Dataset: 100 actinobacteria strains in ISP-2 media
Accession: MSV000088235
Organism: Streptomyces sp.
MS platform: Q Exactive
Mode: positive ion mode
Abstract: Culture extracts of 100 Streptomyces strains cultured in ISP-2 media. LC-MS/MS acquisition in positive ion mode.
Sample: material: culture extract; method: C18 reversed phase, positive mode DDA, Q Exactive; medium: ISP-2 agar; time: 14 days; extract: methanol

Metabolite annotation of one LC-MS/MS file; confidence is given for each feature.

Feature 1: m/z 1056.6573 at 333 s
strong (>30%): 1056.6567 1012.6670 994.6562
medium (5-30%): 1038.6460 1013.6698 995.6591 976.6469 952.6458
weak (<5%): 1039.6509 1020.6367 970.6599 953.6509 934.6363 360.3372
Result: Ion C54H94N3O17+, likely [M+H]+ of C54H93N3O17; structure open.
Ranked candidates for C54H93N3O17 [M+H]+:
- TMC 34, CNC(=N)NCCCC=CCCC=C(C)CC(C)C1OC(=O)C=CC(C)C(O)CC(O)C(C)C(O)CCC(C)C(O)CC2(O)OC(CC(OC(=O)CC(=O)O)CC(O)CC(O)C(C)C(O)C=CC1C)CC(O)C2O (0.52)
- something else (0.48)
Annotated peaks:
- m/z 934.6363 C51H88N3O12+
- m/z 952.6458 C51H90N3O13+
- m/z 976.6469 C53H90N3O13+ (CH4O4 lost)
- m/z 994.6562 C53H92N3O14+ (CH2O3 lost)
- m/z 1012.6670 C53H94N3O15+ (CO2 lost)
- m/z 1038.6460 C54H92N3O16+ (H2O lost)
- m/z 1056.6567 C54H94N3O17+ (precursor)

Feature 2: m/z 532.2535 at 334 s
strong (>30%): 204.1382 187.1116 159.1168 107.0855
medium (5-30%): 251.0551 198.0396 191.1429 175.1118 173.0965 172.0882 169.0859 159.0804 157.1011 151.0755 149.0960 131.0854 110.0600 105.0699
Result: The ion is C28H38NO9+.
Annotated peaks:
- m/z 105.0699 C8H9+
- m/z 107.0855 C8H11+
- m/z 110.0600 C6H8NO+
- m/z 131.0854 C10H11+
- m/z 149.0960 C10H13O+
- m/z 151.0755 C9H11O2+
- m/z 157.1011 C12H13+
- m/z 159.0804 C11H11O+
- m/z 159.1168 C12H15+
- m/z 169.0859 C9H13O3+
- m/z 172.0882 C12H12O+•
- m/z 173.0965 C12H13O+
- m/z 175.1118 C12H15O+
- m/z 187.1116 C13H15O+
- m/z 191.1429 C13H19O+
- m/z 198.0396 C8H8NO5+
- m/z 204.1382 C13H18NO+
- m/z 251.0551 C12H11O6+

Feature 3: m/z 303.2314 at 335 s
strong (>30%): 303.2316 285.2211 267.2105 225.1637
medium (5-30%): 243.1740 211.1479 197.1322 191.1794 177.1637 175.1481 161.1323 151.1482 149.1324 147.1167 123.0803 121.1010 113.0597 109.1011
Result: The ion is C20H31O2+.
Ranked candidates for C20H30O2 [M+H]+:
- CC(C)C1=C2C3CC4OC(C=C4CO)C3(C)CCC2(C)CC1 (0.15)
- CC(C)C1=C2C3=CC=C(CO)CC(O)C3(C)CCC2(C)CC1 (0.06)
- something else (0.79)
Annotated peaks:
- m/z 109.1011 C8H13+
- m/z 113.0597 C6H9O2+
- m/z 121.1010 C9H13+
- m/z 123.0803 C8H11O+
- m/z 147.1167 C11H15+
- m/z 149.1324 C11H17+
- m/z 151.1482 C11H19+
- m/z 161.1323 C12H17+
- m/z 175.1481 C13H19+
- m/z 177.1637 C13H21+
- m/z 191.1794 C14H23+
- m/z 225.1637 C17H21+ (C3H10O2 lost)
- m/z 243.1740 C17H23O+ (C3H8O lost)
- m/z 267.2105 C20H27+ (2 H2O lost)
- m/z 285.2211 C20H29O+ (H2O lost)
- m/z 303.2316 C20H31O2+ (precursor)

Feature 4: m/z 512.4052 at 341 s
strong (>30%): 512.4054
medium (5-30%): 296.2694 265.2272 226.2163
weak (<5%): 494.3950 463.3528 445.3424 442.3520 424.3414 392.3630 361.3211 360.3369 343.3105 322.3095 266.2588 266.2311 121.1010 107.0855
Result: Ion formula probably C28H54N3O5+.
Annotated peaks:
- m/z 107.0855 C8H11+
- m/z 121.1010 C9H13+
- m/z 226.2163 C14H28NO+
- m/z 265.2272 C16H29N2O+
- m/z 266.2588 C16H32N3+
- m/z 296.2694 C17H34N3O+
- m/z 322.3095 C21H40NO+
- m/z 360.3369 C23H42N3+
- m/z 361.3211 C23H41N2O+
- m/z 392.3630 C24H46N3O+
- m/z 424.3414 C25H46NO4+ (C3H8N2O lost)
- m/z 442.3520 C25H48NO5+ (C3H6N2 lost)
- m/z 445.3424 C27H45N2O3+ (CH9NO2 lost)
- m/z 463.3528 C27H47N2O4+ (CH7NO lost)
- m/z 494.3950 C28H52N3O4+ (H2O lost)
- m/z 512.4054 C28H54N3O5+ (precursor)

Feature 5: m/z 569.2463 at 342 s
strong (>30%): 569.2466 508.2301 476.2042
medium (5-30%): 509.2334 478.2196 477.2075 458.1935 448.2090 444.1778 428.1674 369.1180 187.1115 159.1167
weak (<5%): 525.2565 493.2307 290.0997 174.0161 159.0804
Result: The ion is C28H38N2NaO9+.
Annotated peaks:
- m/z 159.1167 C12H15+
- m/z 187.1115 C13H15O+
- m/z 290.0997 C13H17NNaO5+
- m/z 369.1180 C17H21O9+
- m/z 428.1674 C21H27NNaO7+
- m/z 448.2090 C25H31NNaO5+
- m/z 476.2042 C26H31NNaO6+ (C2H7NO3 lost)
- m/z 478.2196 C26H33NNaO6+ (C2H5NO3 lost)
- m/z 493.2307 C26H34N2NaO6+ (C2H4O3 lost)
- m/z 508.2301 C27H35NNaO7+ (CH3NO2 lost)
- m/z 525.2565 C27H38N2NaO7+ (CO2 lost)
- m/z 569.2466 C28H38N2NaO9+ (precursor)
